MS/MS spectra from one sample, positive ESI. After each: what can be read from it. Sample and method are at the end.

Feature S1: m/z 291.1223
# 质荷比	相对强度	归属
195.065	1000	C10H11O4+ loss of C6H8O
177.054	442	C10H9O3+
291.123	334	C16H19O5+ precursor
97.065	218	C6H9O+
69.070	190	C5H9+
245.117	158	C15H17O3+ loss of CH2O2
273.112	148	C16H17O4+ loss of H2O
149.059	139	C9H9O2+
205.123	67	C13H17O2+ loss of C3H2O3
151.075	61	C9H11O2+
203.106	59	C13H15O2+ loss of C3H4O3
227.107	53	C15H15O2+ loss of CH2O2 + H2O
191.107	46	C12H15O2+
166.087	45
Ion C16H19O5+, likely [M+H]+ of C16H18O5; structure open. tR 4.7 min.

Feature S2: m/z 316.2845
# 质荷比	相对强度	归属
252.268	1000	C17H34N+ loss of CH2O2 + H2O
270.279	869	C17H36NO+ loss of CH2O2
298.273	321
316.285	244	C18H38NO3+ precursor
109.102	156	C8H13+
95.086	133	C7H11+
97.101	95	C7H13+
83.086	88	C6H11+
253.272	81
159.118	75	C12H15+
105.071	73	C8H9+
56.966	69
55.055	63	C4H7+
58.986	45
Ion C18H38NO3+, likely [M+H]+ of C18H37NO3; structure open. tR 4.8 min.
Possible structures for C18H37NO3 [M+H]+ (probability): 2-amino-3-hydroxyoctadecanoic acid, CCCCCCCCCCCCCCCC(O)C(N)C(=O)O, p=0.30; 2-amino-18-hydroxyoctadecanoic acid, NC(CCCCCCCCCCCCCCCCO)C(=O)O, p=0.11; 2-amino-12-hydroxyoctadecanoic acid, CCCCCCC(O)CCCCCCCCCC(N)C(=O)O, p=0.06; not listed, p=0.53

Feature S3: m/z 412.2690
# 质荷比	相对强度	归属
294.242	1000	C18H32NO2+
276.232	227	C18H30NO+
282.242	170
364.251	157
95.086	149	C7H11+
107.086	148	C8H11+
81.070	140	C6H9+
121.102	126	C9H13+
109.101	120	C8H13+
135.117	93	C10H15+
171.117	88	C13H15+
93.070	83	C7H9+
159.116	77
147.117	72	C11H15+
Composition C22H38NO6+; not identified further. tR 4.8 min.

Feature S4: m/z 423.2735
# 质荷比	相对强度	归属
405.263	1000	C24H37O5+ loss of H2O
341.248	336	C23H33O2+ loss of CH6O4
95.086	275	C7H11+
130.065	211
93.070	191	C7H9+
351.231	175	C24H31O2+ loss of H8O4
323.236	164
81.070	144	C6H9+
145.101	138	C11H13+
147.117	119	C11H15+
406.266	117
369.242	114	C24H33O3+ loss of 3 H2O
135.117	113	C10H15+
159.117	112	C12H15+
Ion C24H39O6+, likely [M+H]+ of C24H38O6; structure open. tR 4.9 min.

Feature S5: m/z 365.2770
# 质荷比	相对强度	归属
365.278	1000	C19H38N2NaO3+ precursor
126.053	592	C4H9NNaO2+
307.272	562	C17H36N2NaO+ loss of C2H2O2
262.214	492	C15H29NNaO+
240.232	322	C15H30NO+
308.274	94
343.158	59
263.214	44
279.785	39
95.086	38	C7H11+
170.033	36
321.284	36
354.072	36
284.046	33
[M+Na]+ of C19H38N2O3: Lauramidopropyl betaine, CCCCCCCCCCCC(=O)NCCC[N+](C)(C)CC(=O)[O-], or an isomer much like it. Class: Carboxylic acids and derivatives. tR 4.9 min.
Possible structures for C19H38N2O3 [M+Na]+ (probability): Lauramidopropyl betaine, CCCCCCCCCCCC(=O)NCCC[N+](C)(C)CC(=O)[O-], p=0.92; not listed, p=0.08

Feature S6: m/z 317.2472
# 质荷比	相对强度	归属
317.247	1000	C21H33O2+ precursor
149.132	409	C11H17+
299.236	223	C21H31O+ loss of H2O
135.117	182	C10H15+
107.086	144	C8H11+
257.226	138	C19H29+ loss of C2H4O2
109.101	123	C8H13+
281.226	115	C21H29+ loss of 2 H2O
93.070	114	C7H9+
81.070	100	C6H9+
95.086	97	C7H11+
147.117	91	C11H15+
121.101	91	C9H13+
67.055	82	C5H7+
Composition C21H33O2+; not identified further. tR 4.9 min.

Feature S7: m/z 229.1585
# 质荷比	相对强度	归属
229.160	1000	C16H21O+ precursor
159.117	777	C12H15+ loss of C4H6O
119.086	605	C9H11+
133.101	406	C10H13+ loss of C6H8O
173.132	404	C13H17+ loss of C3H4O
147.117	393	C11H15+ loss of C5H6O
95.086	365	C7H11+
211.148	360	C16H19+ loss of H2O
135.117	323	C10H15+ loss of C6H6O
81.070	299	C6H9+
121.101	291	C9H13+
187.148	268	C14H19+ loss of C2H2O
105.070	264	C8H9+
145.101	260	C11H13+ loss of C5H8O
Composition C16H21O+; not identified further. tR 5.1 min.

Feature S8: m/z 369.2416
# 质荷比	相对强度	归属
323.237	1000	C23H31O+ loss of CH2O2
369.241	701	C24H33O3+ precursor
145.101	331	C11H13+
351.232	285	C24H31O2+ loss of H2O
97.065	274	C6H9O+
109.065	240	C7H9O+
199.148	183	C15H19+
213.164	144	C16H21+
95.086	138	C7H11+
305.226	133	C23H29+ loss of CH2O2 + H2O
197.133	129	C15H17+
209.132	124	C16H17+
324.241	114
333.220	108
Composition C24H33O3+; not identified further. Class: Steroids and steroid derivatives. tR 5.1 min.
Possible structures for C24H34O4 [M+H-H2O]+ (probability): 3,12-Dioxochol-4-en-24-oic Acid, CC(CCC(=O)O)C1CCC2C3CCC4=CC(=O)CCC4(C)C3CC(=O)C12C, p=0.17; not listed, p=0.83

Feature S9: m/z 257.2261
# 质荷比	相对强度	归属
257.226	1000	C19H29+ precursor
147.117	239	C11H15+
161.132	219	C12H17+ loss of C7H12
95.086	212	C7H11+
175.148	192	C13H19+ loss of C6H10
109.101	180	C8H13+
135.117	151	C10H15+
149.132	144	C11H17+
81.070	115	C6H9+
121.101	114	C9H13+
107.086	90	C8H11+
201.164	88	C15H21+ loss of C4H8
239.179	86
93.070	66	C7H9+
Composition C19H29+; not identified further. Class: Steroids and steroid derivatives. tR 5.1 min.
Possible structures (probability): Androstane-3,17-diol, CC12CCC3C(CCC4CC(O)CCC43C)C1CCC2O as [M+H-2H2O]+, p=0.17; CC12CCCC1C1CC=C3CC(O)CCC3(C)C1CC2 as [M+H-H2O]+, p=0.09; CC12CCCC=C1CCC1C2CCC2(C)C(O)CCC12 as [M+H-H2O]+, p=0.09; not listed, p=0.65

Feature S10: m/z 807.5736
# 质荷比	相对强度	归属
415.281	1000	C24H40NaO4+
416.285	154
450.261	139
432.249	83
449.256	76
357.278	53	C22H38NaO2+
358.282	50
91.897	48
413.235	44
431.249	42
181.049	37
438.741	36
535.362	35
275.188	35
Composition C48H80NaO8+; not identified further. Class: Steroids and steroid derivatives. tR 5.2 min.

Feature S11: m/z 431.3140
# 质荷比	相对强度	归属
395.295	1000	C27H39O2+ loss of 2 H2O
413.307	932	C27H41O3+ loss of H2O
95.086	717	C7H11+
109.101	678	C8H13+
413.236	567
81.071	472	C6H9+
69.070	419	C5H9+
107.086	418	C8H11+
159.117	408	C12H15+
145.101	399	C11H13+
431.319	379	C27H43O4+ precursor
121.101	281	C9H13+
119.086	274	C9H11+
135.117	272	C10H15+
Level 3: related to the [M+H-H2O]+ ion of Deoxycholic acid, CC(CCC(=O)O)C1CCC2C3CCC4CC(O)CCC4(C)C3CC(O)C12C, with +C3H4O (+56.0262 Da). Ion formula C27H43O4+. The formula is firmer than the structure. tR 5.2 min.

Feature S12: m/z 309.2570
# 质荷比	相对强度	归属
309.257	1000	C23H33+ precursor
145.101	143	C11H13+
199.148	114	C15H19+
213.164	114	C16H21+ loss of C7H12
147.117	101	C11H15+
107.086	100	C8H11+
161.132	84	C12H17+
149.132	82	C11H17+
201.164	74	C15H21+
215.179	67	C16H23+ loss of C7H10
105.070	64	C8H9+
93.070	61	C7H9+
109.101	60	C8H13+
81.070	58	C6H9+
Composition C23H33+; not identified further. Another ion of the same compound would help confirm this. tR 5.2 min.

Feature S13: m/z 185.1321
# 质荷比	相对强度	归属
185.132	1000	C14H17+ precursor
143.085	229	C11H11+ loss of C3H6
84.960	117
157.101	117	C12H13+ loss of C2H4
170.108	63	C13H14+•
142.077	47	C11H10+•
129.070	45	C10H9+ loss of C4H8
162.007	39
105.071	34	C8H9+ loss of C6H8
104.909	26
Composition C14H17+; not identified further. tR 5.2 min.

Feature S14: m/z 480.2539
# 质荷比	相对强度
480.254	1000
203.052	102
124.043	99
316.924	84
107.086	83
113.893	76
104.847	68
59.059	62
No annotation. tR 5.3 min.

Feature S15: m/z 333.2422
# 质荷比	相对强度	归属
333.243	1000	C21H33O3+ precursor
147.117	737	C11H15+
315.232	315	C21H31O2+ loss of H2O
149.096	269	C10H13O+
105.070	198	C8H9+
107.086	193	C8H11+
81.070	179	C6H9+
255.211	173	C19H27+ loss of C2H6O3
109.101	168	C8H13+
95.086	135	C7H11+
133.101	131	C10H13+
297.222	121	C21H29O+ loss of 2 H2O
159.117	111	C12H15+
279.211	107	C21H27+ loss of 3 H2O
Ion C21H33O3+, likely [M+H]+ of C21H32O3; structure open. tR 5.3 min.
Possible structures for C21H32O3 [M+H]+ (probability): Alfaxalone, CC(=O)C1CCC2C3CCC4CC(O)CCC4(C)C3C(=O)CC12C, p=0.24; CC(=O)C1CCC2C3CCC4CCC(O)CC4(C)C3C(=O)CC12C, p=0.06; CC(=O)C1CCC2C3CCC4CCCC(O)C4(C)C3C(=O)CC12C, p=0.05; CC(=O)C1CCC2C3CCC4CC(O)C(=O)CC4(C)C3CCC12C, p=0.05; CC(=O)C1CCC2(C)C(CCC3C4CCC(=O)OC4(C)CCC32)C1 (in silico), p=0.03; not listed, p=0.57

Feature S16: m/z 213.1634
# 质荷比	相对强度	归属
213.163	1000	C16H21+ precursor
157.101	244	C12H13+ loss of C4H8
171.117	193	C13H15+ loss of C3H6
143.086	72	C11H11+ loss of C5H10
131.086	56	C10H11+ loss of C6H10
119.086	54	C9H11+ loss of C7H10
88.076	53
145.101	43	C11H13+ loss of C5H8
198.140	33	C15H18+•
105.070	30	C8H9+
144.087	29
132.088	29
210.849	27
89.930	26
Composition C16H21+; not identified further. tR 5.3 min.
Possible structures for C16H22O [M+H-H2O]+ (probability): 1,4a-dimethyl-2,3,4,9,10,10a-hexahydrophenanthren-1-ol, CC1(O)CCCC2(C)c3ccccc3CCC12, p=0.13; 1,1,4a-trimethyl-3,4,9,9a-tetrahydro-2H-fluoren-9-ol, CC1(C)CCCC2(C)c3ccccc3C(O)C12, p=0.07; 2,4a-dimethyl-1,3,4,9,10,10a-hexahydrophenanthren-2-ol, CC1(O)CCC2(C)c3ccccc3CCC2C1, p=0.05; not listed, p=0.75

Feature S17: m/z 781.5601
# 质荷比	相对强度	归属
355.263	1000	C24H35O2+
337.252	492	C24H33O+
373.273	229	C24H37O3+
159.117	109	C12H15+
356.266	108
319.241	101	C24H31+
97.065	87	C6H9O+
213.163	61	C16H21+
338.254	58
147.116	54	C11H15+
145.101	50	C11H13+
151.112	49	C10H15O+
173.132	44	C13H17+
109.065	39
Composition C48H77O8+; not identified further. Class: Steroids and steroid derivatives. tR 5.3 min.
Possible structures for C24H38O4 [2M+H]+ (probability): Apocholic acid, CC(CCC(=O)O)C1CCC2=C3CCC4CC(O)CCC4(C)C3CC(O)C21C, p=0.30; 7alpha,12alpha-Dihydroxy-5beta-chol-3-en-24-oic Acid, CC(CCC(=O)O)C1CCC2C3C(O)CC4C=CCCC4(C)C3CC(O)C12C, p=0.04; not listed, p=0.66

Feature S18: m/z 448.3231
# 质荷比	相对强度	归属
75.027	1000	C3H7S+
430.313	543	C27H44NOS+ loss of H2O
92.053	346	C3H10NS+
448.321	299	C27H46NO2S+ precursor
339.267	181
161.132	154	C12H17+
81.070	133	C6H9+
431.315	114
321.256	109
174.094	106	C8H16NOS+
147.117	105	C11H15+
175.148	101	C13H19+
95.086	98	C7H11+
429.335	97
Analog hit: Met-HDCA | CSCCC(NC(=O)CCC(C)C1CCC2C3CC(O)C4CC(O)CCC4(C)C3CCC12C)C(=O)O | [M+H-H2O]+ | delta -58.0055 | -C2H2O2. That gives C27H46NO2S+. The scaffold is a hypothesis. tR 5.3 min.

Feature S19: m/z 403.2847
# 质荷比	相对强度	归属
207.138	1000	C13H19O2+
403.286	359	C25H39O4+ precursor
161.132	302	C12H17+
263.163	221
119.086	180	C9H11+
105.070	133	C8H9+
133.101	129	C10H13+
385.275	97	C25H37O3+ loss of H2O
367.265	96
385.232	93
95.086	80	C7H11+
121.101	71	C9H13+
81.070	71	C6H9+
185.132	67	C14H17+
Formula only (level 4): ion C25H39O4+; adduct uncertain. tR 5.3 min.

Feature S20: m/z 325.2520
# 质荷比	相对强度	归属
325.252	1000	C23H33O+ precursor
215.179	843	C16H23+
107.086	150	C8H11+
147.117	116	C11H15+
109.101	104	C8H13+
95.086	100	C7H11+
159.117	93	C12H15+
119.086	81	C9H11+
307.242	80	C23H31+ loss of H2O
121.101	76	C9H13+
145.101	74	C11H13+
161.132	73	C12H17+
216.183	66
123.081	66	C8H11O+
Composition C23H33O+; not identified further. tR 5.4 min.

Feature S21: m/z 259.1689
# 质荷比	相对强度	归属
213.164	1000	C16H21+ loss of CH2O2
259.169	382	C17H23O2+ precursor
224.124	283
171.117	137	C13H15+ loss of C4H8O2
159.117	126	C12H15+
157.101	97	C12H13+
215.119	79
214.167	78
185.132	76	C14H17+ loss of C3H6O2
225.132	74
199.148	72	C15H19+ loss of C2H4O2
145.101	70	C11H13+
133.101	61	C10H13+
107.086	57	C8H11+
Composition C17H23O2+; not identified further. tR 5.4 min.

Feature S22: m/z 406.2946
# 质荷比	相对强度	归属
371.258	1000	C24H35O3+ loss of H2O + NH3
325.252	820	C23H33O+ loss of CH7NO3
147.117	324	C11H15+
353.247	198	C24H33O2+ loss of 2 H2O + NH3
389.268	198	C24H37O4+ loss of NH3
335.235	139
145.101	112	C11H13+
372.261	106
326.256	75
307.242	73	C23H31+ loss of CH9NO4
211.149	59	C16H19+
165.128	58	C11H17O+
161.132	57	C12H17+
159.117	54	C12H15+
Ion C24H40NO4+, likely [M+NH4]+ of C24H36O4; structure open. Class: Steroids and steroid derivatives. tR 5.5 min.
Possible structures for C24H36O4 [M+NH4]+ (probability): 3,12-Diketocholanic acid, CC(CCC(=O)O)C1CCC2C3CCC4CC(=O)CCC4(C)C3CC(=O)C12C, p=0.45; 3,7-Diketocholanic acid, CC(CCC(=O)O)C1CCC2C3C(=O)CC4CC(=O)CCC4(C)C3CCC12C, p=0.07; not listed, p=0.48

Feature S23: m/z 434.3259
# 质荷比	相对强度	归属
95.086	1000	C7H11+
397.310	962
109.102	814	C8H13+
147.117	698	C11H15+
93.070	663	C7H9+
240.969	656
340.390	631
121.101	615	C9H13+
159.117	593	C12H15+
398.315	557
81.070	533	C6H9+
107.086	468	C8H11+
Composition C26H44NO4+; not identified further. tR 5.5 min.

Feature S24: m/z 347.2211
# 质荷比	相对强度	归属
165.091	1000	C10H13O2+
203.106	571	C13H15O2+
329.211	334	C21H29O3+ loss of H2O
347.221	209	C21H31O4+ precursor
311.200	195	C21H27O2+ loss of 2 H2O
177.090	185	C11H13O2+
205.122	156	C13H17O2+
217.121	144
177.127	143	C12H17O+
149.096	114	C10H13O+
81.070	87	C6H9+
191.107	86	C12H15O2+
107.086	86	C8H11+
175.112	84	C12H15O+
Ion C21H31O4+, likely [M+H]+ of C21H30O4; structure open. tR 5.5 min.
Possible structures for C21H30O4 [M+H]+ (probability): Cc1c(C)c2c(c(C)c1O)C=CC(C)(CCCC(C)CCC(=O)O)O2 (in silico), p=0.13; not listed, p=0.87

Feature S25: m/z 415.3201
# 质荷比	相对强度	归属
119.086	1000	C9H11+
397.309	502
415.322	443	C27H43O3+ precursor
287.201	426	C19H27O2+
159.117	177	C12H15+
81.070	174	C6H9+
95.086	162	C7H11+
69.070	142	C5H9+
109.101	142	C8H13+
107.086	136	C8H11+
147.117	130	C11H15+
121.102	127	C9H13+
133.101	105	C10H13+
93.071	104	C7H9+
Composition C27H43O3+; not identified further. tR 5.5 min.

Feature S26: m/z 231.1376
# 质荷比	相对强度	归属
135.080	1000	C9H11O+ loss of C6H8O
187.112	709	C13H15O+ loss of C2H4O
231.138	652	C15H19O2+ precursor
213.127	634	C15H17O+ loss of H2O
81.070	144	C6H9+
109.065	129	C7H9O+
173.096	121	C12H13O+ loss of C3H6O
189.127	110	C13H17O+ loss of C2H2O
149.060	108	C9H9O2+ loss of C6H10
121.101	96	C9H13+
175.112	87	C12H15O+ loss of C3H4O
161.132	72	C12H17+ loss of C3H2O2
213.163	69
203.142	55	C14H19O+ loss of CO
Composition C15H19O2+; not identified further. tR 5.5 min.

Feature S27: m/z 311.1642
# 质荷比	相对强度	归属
149.133	1000	C11H17+
95.086	866	C7H11+
201.164	743
215.179	711
109.102	656	C8H13+
135.117	493	C10H15+
161.133	466	C12H17+
147.116	431	C11H15+
81.070	402	C6H9+
121.101	360	C9H13+
175.148	343	C13H19+
107.086	342	C8H11+
133.101	323	C10H13+
163.148	298	C12H19+
Best ion formula, uncertain: C20H23O3+. Another ion of the same compound would help confirm this. tR 5.7 min.

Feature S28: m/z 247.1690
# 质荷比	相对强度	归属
247.169	1000	C16H23O2+ precursor
187.148	488	C14H19+ loss of C2H4O2
119.086	311	C9H11+
133.101	309	C10H13+
229.159	250	C16H21O+ loss of H2O
211.148	237	C16H19+ loss of 2 H2O
105.070	170	C8H9+
81.070	142	C6H9+
145.101	139	C11H13+
147.117	132	C11H15+
159.117	117	C12H15+ loss of C4H8O2
107.086	113	C8H11+
95.086	107	C7H11+
169.101	105	C13H13+ loss of C3H10O2
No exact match. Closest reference: 7-methylidene-10-oxo-4-propan-2-ylundec-5-enoic acid, C=C(C=CC(CCC(=O)O)C(C)C)CCC(C)=O ([M+H-H2O]+ 235.1693), shifted by +12.0000 (+C). That gives C16H23O2+. The formula is firmer than the structure. tR 5.8 min.

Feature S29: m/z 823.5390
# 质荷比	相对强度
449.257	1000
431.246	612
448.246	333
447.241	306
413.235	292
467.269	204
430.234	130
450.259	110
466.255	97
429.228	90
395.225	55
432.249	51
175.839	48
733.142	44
Unassigned. tR 5.8 min.

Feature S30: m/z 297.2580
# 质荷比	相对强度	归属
297.257	1000	C22H33+ precursor
95.086	121	C7H11+
109.101	93	C8H13+
81.070	85	C6H9+
135.117	78	C10H15+
241.195	77	C18H25+ loss of C4H8
227.179	71	C17H23+ loss of C5H10
187.148	68	C14H19+
149.132	55	C11H17+
279.210	54
121.101	53	C9H13+
175.148	49	C13H19+
145.101	48	C11H13+
147.117	45	C11H15+
Composition C22H33+; not identified further. tR 5.8 min.

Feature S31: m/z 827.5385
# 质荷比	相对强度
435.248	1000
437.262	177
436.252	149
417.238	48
Unknown. tR 5.8 min.

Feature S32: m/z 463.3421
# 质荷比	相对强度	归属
445.331	1000	C28H45O4+ loss of H2O
446.336	136
463.342	104	C28H47O5+ precursor
69.071	79	C5H9+
223.097	73	C12H15O4+
251.128	72	C14H19O4+
209.081	61	C11H13O4+
195.065	59	C10H11O4+
237.113	58	C13H17O4+
83.086	56	C6H11+
249.113	44
420.219	43
377.269	36
99.045	32
Best ion formula, uncertain: C28H47O5+. tR 5.8 min.

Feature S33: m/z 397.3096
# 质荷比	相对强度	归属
397.310	1000	C27H41O2+ precursor
159.117	137	C12H15+
147.117	129	C11H15+
213.164	115	C16H21+
107.086	104	C8H11+
81.070	104	C6H9+
145.101	98	C11H13+
133.102	92	C10H13+
95.086	85	C7H11+
109.101	81	C8H13+
379.303	76
255.210	71
161.132	70	C12H17+
97.102	66	C7H13+
Ion C27H41O2+, likely [M+H-2H2O]+ of C27H44O4; structure open. Class: Steroids and steroid derivatives. tR 5.8 min.

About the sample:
Organism or sample type: Rattus norvegicus
Mass spectrometer: Q Exactive
Sample metadata: method: C18 reverse phase, positive mode, Q Exactive; latitude and longitude as deposited: 42.06 N, 87.67 W; material: feces; extract: methanol-water methanol-water (1:1); treatment: control diet; time: time point 4; strain: Sprague Dawley; sleep: sleep deprivation
Data set: ONR Primary - Stool and Plasma
Repository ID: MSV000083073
